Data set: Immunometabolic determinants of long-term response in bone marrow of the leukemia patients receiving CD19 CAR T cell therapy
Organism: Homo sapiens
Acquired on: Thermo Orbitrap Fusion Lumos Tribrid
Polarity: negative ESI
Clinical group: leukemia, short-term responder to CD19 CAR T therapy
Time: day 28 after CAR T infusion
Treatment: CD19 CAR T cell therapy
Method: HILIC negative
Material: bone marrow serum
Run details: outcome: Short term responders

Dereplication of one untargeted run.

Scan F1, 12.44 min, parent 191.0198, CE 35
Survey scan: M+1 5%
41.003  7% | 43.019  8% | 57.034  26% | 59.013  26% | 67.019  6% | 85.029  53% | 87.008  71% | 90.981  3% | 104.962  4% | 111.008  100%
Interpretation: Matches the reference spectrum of Citric acid. Formula C6H8O7, ion [M-H]-, structure OC(=O)CC(O)(CC(=O)O)C(=O)O.
Assigned peaks: m/z 41.003 C2HO-; m/z 43.019 C2H3O-; m/z 57.034 C3H5O-; m/z 59.013 C2H3O2- acetate or sugar cross-ring ion; m/z 67.019 C4H3O-; m/z 85.029 C4H5O2-; m/z 87.008 C3H3O3-; m/z 111.008 C5H3O3- (CH4O4 lost)

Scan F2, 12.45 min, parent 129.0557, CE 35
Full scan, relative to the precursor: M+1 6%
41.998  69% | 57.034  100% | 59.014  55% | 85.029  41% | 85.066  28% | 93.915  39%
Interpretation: Composition C6H9O3-; not identified further. Estimated probability 1.00.
Assigned peaks: m/z 57.034 C3H5O- (C3H4O2 lost); m/z 59.014 C2H3O2- (C4H6O lost); m/z 85.029 C4H5O2- (C2H4O lost); m/z 85.066 C5H9O- (CO2 lost)

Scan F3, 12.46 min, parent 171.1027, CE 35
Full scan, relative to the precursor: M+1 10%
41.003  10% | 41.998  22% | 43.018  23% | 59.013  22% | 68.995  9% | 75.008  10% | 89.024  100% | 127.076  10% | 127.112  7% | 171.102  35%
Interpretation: Composition C9H15O3-; not identified further. Estimated probability 1.00.
Assigned peaks: m/z 41.003 C2HO-; m/z 43.018 C2H3O-; m/z 59.013 C2H3O2-; m/z 75.008 C2H3O3- (C7H12 lost); m/z 89.024 C3H5O3- (C6H10 lost); m/z 127.076 C7H11O2- (C2H4O lost); m/z 127.112 C8H15O- (CO2 lost); m/z 171.102 precursor

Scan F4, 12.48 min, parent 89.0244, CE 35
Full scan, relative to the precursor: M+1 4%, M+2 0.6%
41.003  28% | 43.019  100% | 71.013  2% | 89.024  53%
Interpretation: Composition C3H5O3-; not identified further. Possibly formed in the source. Estimated probability 1.00.
Assigned peaks: m/z 41.003 C2HO- (CH4O2 lost); m/z 43.019 C2H3O- (CH2O2 lost); m/z 89.024 precursor

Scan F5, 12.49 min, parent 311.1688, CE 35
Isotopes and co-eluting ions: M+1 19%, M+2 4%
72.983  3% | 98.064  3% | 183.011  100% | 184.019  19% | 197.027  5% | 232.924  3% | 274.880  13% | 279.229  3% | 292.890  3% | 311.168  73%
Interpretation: Likely formula C17H28O3S ([M-H]-, ion C17H27O3S-). Estimated probability 0.99.
Assigned peaks: m/z 183.011 C8H7O3S-; m/z 184.019 C8H8O3S-•; m/z 197.027 C9H9O3S-; m/z 311.168 precursor
Candidates for C17H28O3S [M-H]-, with the chance of each: 4-undecan-2-ylbenzenesulfonic acid, CCCCCCCCCC(C)c1ccc(S(=O)(=O)O)cc1 8%; 4-undecan-3-ylbenzenesulfonic acid, CCCCCCCCC(CC)c1ccc(S(=O)(=O)O)cc1 6%; none of these 86%

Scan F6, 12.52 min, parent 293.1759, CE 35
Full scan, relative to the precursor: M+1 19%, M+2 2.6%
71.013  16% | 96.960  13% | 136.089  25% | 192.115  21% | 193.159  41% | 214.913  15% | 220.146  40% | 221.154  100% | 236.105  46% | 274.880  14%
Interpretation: Composition C17H25O4-; not identified further. Estimated probability 1.00.
Assigned peaks: m/z 71.013 C3H3O2-; m/z 136.089 C9H12O-•; m/z 192.115 C12H16O2-•; m/z 193.159 C13H21O-; m/z 220.146 C14H20O2-•; m/z 221.154 C14H21O2- (C3H4O2 lost); m/z 236.105 C13H16O4-•

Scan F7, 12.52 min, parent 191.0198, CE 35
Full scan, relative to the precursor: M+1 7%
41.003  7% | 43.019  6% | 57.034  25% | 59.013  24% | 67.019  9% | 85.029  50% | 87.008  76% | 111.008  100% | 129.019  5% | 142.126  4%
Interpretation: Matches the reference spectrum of Citric acid. Formula C6H8O7, ion [M-H]-, structure O=C(O)CC(O)(CC(=O)O)C(=O)O.
Assigned peaks: m/z 41.003 C2HO-; m/z 43.019 C2H3O-; m/z 57.034 C3H5O-; m/z 59.013 C2H3O2- acetate or sugar cross-ring ion; m/z 67.019 C4H3O-; m/z 85.029 C4H5O2-; m/z 87.008 C3H3O3-; m/z 111.008 C5H3O3- (CH4O4 lost); m/z 129.019 C5H5O4- (CH2O3 lost)

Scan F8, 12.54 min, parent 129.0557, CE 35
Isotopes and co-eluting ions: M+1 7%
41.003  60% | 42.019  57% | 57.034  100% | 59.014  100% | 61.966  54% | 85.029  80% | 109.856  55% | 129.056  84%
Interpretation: Composition C6H9O3-; not identified further. Estimated probability 1.00.
Assigned peaks: m/z 41.003 C2HO- (C4H8O2 lost); m/z 57.034 C3H5O- (C3H4O2 lost); m/z 59.014 C2H3O2- (C4H6O lost); m/z 85.029 C4H5O2- (C2H4O lost); m/z 129.056 precursor

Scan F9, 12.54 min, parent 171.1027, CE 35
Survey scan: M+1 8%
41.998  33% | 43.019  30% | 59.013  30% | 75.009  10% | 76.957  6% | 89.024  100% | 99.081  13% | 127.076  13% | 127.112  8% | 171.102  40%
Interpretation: Composition C9H15O3-; not identified further. Estimated probability 1.00.
Assigned peaks: m/z 43.019 C2H3O-; m/z 59.013 C2H3O2-; m/z 75.009 C2H3O3- (C7H12 lost); m/z 89.024 C3H5O3- (C6H10 lost); m/z 99.081 C6H11O- (C3H4O2 lost); m/z 127.076 C7H11O2- (C2H4O lost); m/z 127.112 C8H15O- (CO2 lost); m/z 171.102 precursor

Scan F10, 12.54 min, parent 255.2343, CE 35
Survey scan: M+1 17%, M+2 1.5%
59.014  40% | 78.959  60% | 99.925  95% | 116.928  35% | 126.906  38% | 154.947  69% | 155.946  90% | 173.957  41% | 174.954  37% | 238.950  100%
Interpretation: No confident match or formula.

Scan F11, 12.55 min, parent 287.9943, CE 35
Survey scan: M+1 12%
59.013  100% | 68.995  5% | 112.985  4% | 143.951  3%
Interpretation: No annotation.

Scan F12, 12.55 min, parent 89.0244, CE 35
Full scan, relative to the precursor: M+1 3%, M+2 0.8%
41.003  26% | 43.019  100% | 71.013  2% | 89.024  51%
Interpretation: Composition C3H5O3-; not identified further. Possibly formed in the source. Estimated probability 1.00.
Assigned peaks: m/z 41.003 C2HO- (CH4O2 lost); m/z 43.019 C2H3O- (CH2O2 lost); m/z 89.024 precursor

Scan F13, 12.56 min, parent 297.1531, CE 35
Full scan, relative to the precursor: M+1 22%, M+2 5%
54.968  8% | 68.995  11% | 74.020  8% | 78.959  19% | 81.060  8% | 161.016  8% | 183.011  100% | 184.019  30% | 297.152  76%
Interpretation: Likely formula C16H26O3S ([M-H]-, ion C16H25O3S-). Estimated probability 0.94.
Assigned peaks: m/z 183.011 C8H7O3S-; m/z 184.019 C8H8O3S-•; m/z 297.152 precursor
Candidates for C16H26O3S [M-H]-, with the chance of each: 4-decan-3-ylbenzenesulfonic acid, CCCCCCCC(CC)c1ccc(S(=O)(=O)O)cc1 9%; 4-decan-2-ylbenzenesulfonic acid, CCCCCCCCC(C)c1ccc(S(=O)(=O)O)cc1 7%; 4-decylbenzenesulfonic acid, CCCCCCCCCCc1ccc(S(=O)(=O)O)cc1 5%; 4-decan-5-ylbenzenesulfonic acid, CCCCCC(CCCC)c1ccc(S(=O)(=O)O)cc1 4%; C10-LAS, CCCCCCC(CCC)c1ccc(S(=O)(=O)O)cc1 4%; none of these 71%

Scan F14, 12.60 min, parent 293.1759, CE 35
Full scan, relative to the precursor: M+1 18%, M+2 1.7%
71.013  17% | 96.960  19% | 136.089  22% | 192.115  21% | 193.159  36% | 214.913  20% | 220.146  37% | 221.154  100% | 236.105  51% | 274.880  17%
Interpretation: Composition C17H25O4-; not identified further. Likely class: Prenol lipids. Estimated probability 1.00.
Assigned peaks: m/z 71.013 C3H3O2-; m/z 136.089 C9H12O-•; m/z 192.115 C12H16O2-•; m/z 193.159 C13H21O-; m/z 220.146 C14H20O2-•; m/z 221.154 C14H21O2- (C3H4O2 lost); m/z 236.105 C13H16O4-•

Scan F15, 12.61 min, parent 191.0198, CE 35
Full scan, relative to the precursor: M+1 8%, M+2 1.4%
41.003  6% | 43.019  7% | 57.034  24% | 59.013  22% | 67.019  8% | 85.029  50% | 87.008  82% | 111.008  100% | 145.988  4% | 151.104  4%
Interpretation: [M-H]-, C6H8O7, O=C(O)CC(O)(CC(=O)O)C(=O)O, Citric acid [level 2].
Assigned peaks: m/z 41.003 C2HO-; m/z 43.019 C2H3O-; m/z 57.034 C3H5O-; m/z 59.013 C2H3O2- acetate or sugar cross-ring ion; m/z 67.019 C4H3O-; m/z 85.029 C4H5O2-; m/z 87.008 C3H3O3-; m/z 111.008 C5H3O3- (CH4O4 lost)

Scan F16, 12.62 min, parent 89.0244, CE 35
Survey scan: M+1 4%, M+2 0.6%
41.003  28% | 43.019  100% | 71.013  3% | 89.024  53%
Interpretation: Composition C3H5O3-; not identified further. Possibly formed in the source. Estimated probability 1.00.
Assigned peaks: m/z 41.003 C2HO- (CH4O2 lost); m/z 43.019 C2H3O- (CH2O2 lost); m/z 89.024 precursor

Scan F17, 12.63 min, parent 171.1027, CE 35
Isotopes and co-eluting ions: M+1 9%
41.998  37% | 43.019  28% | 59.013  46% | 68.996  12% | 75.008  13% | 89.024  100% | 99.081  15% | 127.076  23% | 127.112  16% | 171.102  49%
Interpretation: Composition C9H15O3-; not identified further. Estimated probability 1.00.
Assigned peaks: m/z 43.019 C2H3O-; m/z 59.013 C2H3O2-; m/z 75.008 C2H3O3- (C7H12 lost); m/z 89.024 C3H5O3- (C6H10 lost); m/z 99.081 C6H11O- (C3H4O2 lost); m/z 127.076 C7H11O2- (C2H4O lost); m/z 127.112 C8H15O- (CO2 lost); m/z 171.102 precursor

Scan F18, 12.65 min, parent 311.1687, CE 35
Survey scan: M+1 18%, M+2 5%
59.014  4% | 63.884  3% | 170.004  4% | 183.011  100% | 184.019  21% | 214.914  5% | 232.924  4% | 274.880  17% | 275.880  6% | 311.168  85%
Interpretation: Likely formula C17H28O3S ([M-H]-, ion C17H27O3S-). Estimated probability 0.99.
Assigned peaks: m/z 183.011 C8H7O3S-; m/z 184.019 C8H8O3S-•; m/z 311.168 precursor
Candidates for C17H28O3S [M-H]-, with the chance of each: 4-undecan-2-ylbenzenesulfonic acid, CCCCCCCCCC(C)c1ccc(S(=O)(=O)O)cc1 8%; 4-undecan-3-ylbenzenesulfonic acid, CCCCCCCCC(CC)c1ccc(S(=O)(=O)O)cc1 6%; none of these 86%

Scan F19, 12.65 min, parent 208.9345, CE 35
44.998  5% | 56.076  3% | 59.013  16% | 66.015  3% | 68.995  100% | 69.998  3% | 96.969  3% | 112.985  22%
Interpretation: No annotation.

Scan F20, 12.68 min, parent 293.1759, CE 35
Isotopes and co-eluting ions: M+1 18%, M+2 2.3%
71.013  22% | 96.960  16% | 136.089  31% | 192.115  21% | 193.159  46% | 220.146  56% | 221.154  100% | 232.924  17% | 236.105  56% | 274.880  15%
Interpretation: Composition C17H25O4-; not identified further. Estimated probability 1.00.
Assigned peaks: m/z 71.013 C3H3O2-; m/z 136.089 C9H12O-•; m/z 192.115 C12H16O2-•; m/z 193.159 C13H21O-; m/z 220.146 C14H20O2-•; m/z 221.154 C14H21O2- (C3H4O2 lost); m/z 236.105 C13H16O4-•

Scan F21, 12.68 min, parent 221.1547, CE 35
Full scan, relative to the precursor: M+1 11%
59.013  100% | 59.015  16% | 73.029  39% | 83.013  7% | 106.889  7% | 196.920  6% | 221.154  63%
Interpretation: Likely formula C14H22O2 ([M-H]-, ion C14H21O2-). Estimated probability 0.97.
Assigned peaks: m/z 59.013 C2H3O2-; m/z 73.029 C3H5O2-; m/z 83.013 C4H3O2-; m/z 221.154 precursor

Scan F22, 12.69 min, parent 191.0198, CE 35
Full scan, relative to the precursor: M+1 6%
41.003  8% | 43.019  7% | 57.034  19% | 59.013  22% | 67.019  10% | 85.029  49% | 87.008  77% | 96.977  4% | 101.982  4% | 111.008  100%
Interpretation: [M-H]- of Citric acid (C6H8O7); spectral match. O=C(O)CC(O)(CC(=O)O)C(=O)O.
Assigned peaks: m/z 41.003 C2HO-; m/z 43.019 C2H3O-; m/z 57.034 C3H5O-; m/z 59.013 C2H3O2- acetate or sugar cross-ring ion; m/z 67.019 C4H3O-; m/z 85.029 C4H5O2-; m/z 87.008 C3H3O3-; m/z 111.008 C5H3O3- (CH4O4 lost)

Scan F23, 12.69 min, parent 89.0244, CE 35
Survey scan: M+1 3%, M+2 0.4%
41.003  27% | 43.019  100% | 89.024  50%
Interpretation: Composition C3H5O3-; not identified further. Possibly formed in the source. Estimated probability 1.00.
Assigned peaks: m/z 41.003 C2HO- (CH4O2 lost); m/z 43.019 C2H3O- (CH2O2 lost); m/z 89.024 precursor

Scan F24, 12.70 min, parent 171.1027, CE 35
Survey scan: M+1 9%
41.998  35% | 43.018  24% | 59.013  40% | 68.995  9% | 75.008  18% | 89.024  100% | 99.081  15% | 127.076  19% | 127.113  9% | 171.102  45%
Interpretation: Composition C9H15O3-; not identified further. Estimated probability 1.00.
Assigned peaks: m/z 43.018 C2H3O-; m/z 59.013 C2H3O2-; m/z 75.008 C2H3O3- (C7H12 lost); m/z 89.024 C3H5O3- (C6H10 lost); m/z 99.081 C6H11O- (C3H4O2 lost); m/z 127.076 C7H11O2- (C2H4O lost); m/z 127.113 C8H15O- (CO2 lost); m/z 171.102 precursor

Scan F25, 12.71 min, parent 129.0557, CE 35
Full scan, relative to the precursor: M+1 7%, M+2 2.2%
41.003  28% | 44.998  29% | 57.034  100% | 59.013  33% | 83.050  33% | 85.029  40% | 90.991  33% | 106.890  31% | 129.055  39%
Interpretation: Composition C6H9O3-; not identified further. Estimated probability 0.99.
Assigned peaks: m/z 41.003 C2HO- (C4H8O2 lost); m/z 44.998 CHO2- (C5H8O lost); m/z 57.034 C3H5O- (C3H4O2 lost); m/z 59.013 C2H3O2- (C4H6O lost); m/z 83.050 C5H7O- (CH2O2 lost); m/z 85.029 C4H5O2- (C2H4O lost); m/z 129.055 precursor

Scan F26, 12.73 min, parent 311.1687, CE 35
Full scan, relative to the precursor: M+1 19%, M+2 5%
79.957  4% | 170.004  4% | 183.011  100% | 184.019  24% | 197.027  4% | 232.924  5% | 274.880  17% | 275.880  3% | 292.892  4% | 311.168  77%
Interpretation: Likely formula C17H28O3S ([M-H]-, ion C17H27O3S-). Likely class: Benzene and substituted derivatives. Estimated probability 1.00.
Assigned peaks: m/z 183.011 C8H7O3S-; m/z 184.019 C8H8O3S-•; m/z 311.168 precursor
Candidates for C17H28O3S [M-H]-, with the chance of each: 4-undecan-2-ylbenzenesulfonic acid, CCCCCCCCCC(C)c1ccc(S(=O)(=O)O)cc1 8%; 4-undecan-3-ylbenzenesulfonic acid, CCCCCCCCC(CC)c1ccc(S(=O)(=O)O)cc1 6%; none of these 86%

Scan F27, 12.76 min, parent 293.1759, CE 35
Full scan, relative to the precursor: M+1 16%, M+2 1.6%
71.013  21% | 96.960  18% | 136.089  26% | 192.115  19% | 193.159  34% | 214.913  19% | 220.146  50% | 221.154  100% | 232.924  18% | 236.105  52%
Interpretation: Composition C17H25O4-; not identified further. Likely class: Prenol lipids. Estimated probability 1.00.
Assigned peaks: m/z 71.013 C3H3O2-; m/z 136.089 C9H12O-•; m/z 192.115 C12H16O2-•; m/z 193.159 C13H21O-; m/z 220.146 C14H20O2-•; m/z 221.154 C14H21O2- (C3H4O2 lost); m/z 236.105 C13H16O4-•

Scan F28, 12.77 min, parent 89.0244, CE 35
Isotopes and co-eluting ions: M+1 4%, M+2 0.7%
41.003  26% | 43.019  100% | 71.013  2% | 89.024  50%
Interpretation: Composition C3H5O3-; not identified further. Possibly formed in the source. Estimated probability 1.00.
Assigned peaks: m/z 41.003 C2HO- (CH4O2 lost); m/z 43.019 C2H3O- (CH2O2 lost); m/z 89.024 precursor

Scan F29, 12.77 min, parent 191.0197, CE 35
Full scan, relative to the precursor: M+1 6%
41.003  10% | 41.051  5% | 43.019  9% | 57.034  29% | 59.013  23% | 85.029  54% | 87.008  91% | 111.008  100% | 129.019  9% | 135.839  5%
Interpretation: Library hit: Citric acid; C6H8O7; [M-H]-; OC(CC(=O)O)(CC(=O)O)C(=O)O.
Assigned peaks: m/z 41.003 C2HO-; m/z 43.019 C2H3O-; m/z 57.034 C3H5O-; m/z 59.013 C2H3O2- acetate or sugar cross-ring ion; m/z 85.029 C4H5O2-; m/z 87.008 C3H3O3-; m/z 111.008 C5H3O3- (CH4O4 lost); m/z 129.019 C5H5O4- (CH2O3 lost)

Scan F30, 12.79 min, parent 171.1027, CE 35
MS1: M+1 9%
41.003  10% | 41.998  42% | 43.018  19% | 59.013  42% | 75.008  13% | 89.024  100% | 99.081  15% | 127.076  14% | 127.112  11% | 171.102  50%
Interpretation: Composition C9H15O3-; not identified further. Estimated probability 1.00.
Assigned peaks: m/z 41.003 C2HO-; m/z 43.018 C2H3O-; m/z 59.013 C2H3O2-; m/z 75.008 C2H3O3- (C7H12 lost); m/z 89.024 C3H5O3- (C6H10 lost); m/z 99.081 C6H11O- (C3H4O2 lost); m/z 127.076 C7H11O2- (C2H4O lost); m/z 127.112 C8H15O- (CO2 lost); m/z 171.102 precursor
